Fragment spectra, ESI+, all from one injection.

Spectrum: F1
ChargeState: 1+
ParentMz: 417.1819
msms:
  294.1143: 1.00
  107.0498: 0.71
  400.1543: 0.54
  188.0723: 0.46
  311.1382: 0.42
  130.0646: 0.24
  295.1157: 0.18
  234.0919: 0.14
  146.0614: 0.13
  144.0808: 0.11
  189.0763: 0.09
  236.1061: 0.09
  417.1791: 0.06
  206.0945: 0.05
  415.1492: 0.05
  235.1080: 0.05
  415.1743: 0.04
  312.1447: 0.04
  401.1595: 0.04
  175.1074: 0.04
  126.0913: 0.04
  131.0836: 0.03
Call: Ion C25H25N2O4+, likely [M+H]+ of C25H24N2O4; structure open. Confidence 0.95. Retention time: 2.8 min.
Peak assignments: m/z 107.0498 C7H7O+; m/z 144.0808 C10H10N+; m/z 146.0614 C9H8NO+; m/z 188.0723 C11H10NO2+; m/z 234.0919 C16H12NO+ (loss of C9H13NO3); m/z 235.1080 C12H15N2O3+ (loss of C13H10O); m/z 294.1143 C18H16NO3+ (loss of C7H9NO); m/z 417.1791 precursor

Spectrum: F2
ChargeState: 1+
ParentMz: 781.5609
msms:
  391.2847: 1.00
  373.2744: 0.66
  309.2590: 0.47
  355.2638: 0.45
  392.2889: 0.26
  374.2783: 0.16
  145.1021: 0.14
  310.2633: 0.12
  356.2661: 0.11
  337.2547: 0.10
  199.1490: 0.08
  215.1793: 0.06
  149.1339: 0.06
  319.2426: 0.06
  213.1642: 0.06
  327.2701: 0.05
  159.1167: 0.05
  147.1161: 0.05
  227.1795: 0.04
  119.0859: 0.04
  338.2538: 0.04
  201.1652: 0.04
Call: Ion formula C48H77O8+; adduct and structure open. Likely class: Steroids and steroid derivatives. Confidence 1.00. Retention time: 3.5 min.
Peak assignments: m/z 145.1021 C11H13+; m/z 149.1339 C11H17+; m/z 159.1167 C12H15+; m/z 199.1490 C15H19+; m/z 213.1642 C16H21+; m/z 227.1795 C17H23+; m/z 309.2590 C23H33+; m/z 319.2426 C24H31+; m/z 327.2701 C23H35O+; m/z 337.2547 C24H33O+; m/z 355.2638 C24H35O2+; m/z 373.2744 C24H37O3+; m/z 391.2847 C24H39O4+

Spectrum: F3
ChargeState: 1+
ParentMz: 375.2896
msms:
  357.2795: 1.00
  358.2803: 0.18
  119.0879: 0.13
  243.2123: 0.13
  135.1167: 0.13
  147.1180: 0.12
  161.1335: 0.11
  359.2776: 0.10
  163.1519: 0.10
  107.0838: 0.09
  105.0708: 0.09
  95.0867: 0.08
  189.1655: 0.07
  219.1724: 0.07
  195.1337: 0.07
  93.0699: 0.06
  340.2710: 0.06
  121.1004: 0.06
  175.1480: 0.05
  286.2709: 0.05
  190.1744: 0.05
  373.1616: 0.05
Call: Ion formula C24H39O3+; adduct and structure open. Confidence 1.00. Retention time: 3.7 min.
Peak assignments: m/z 93.0699 C7H9+; m/z 95.0867 C7H11+; m/z 105.0708 C8H9+; m/z 135.1167 C10H15+; m/z 147.1180 C11H15+; m/z 161.1335 C12H17+; m/z 189.1655 C14H21+ (loss of C10H18O3); m/z 243.2123 C18H27+ (loss of C6H12O3); m/z 357.2795 C24H37O2+ (loss of H2O)

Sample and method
Species: Homo sapiens
MS platform: maXis
Sample: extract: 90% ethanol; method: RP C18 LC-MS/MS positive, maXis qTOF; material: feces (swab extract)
Dataset: AMG 500 antibiotics 09222016
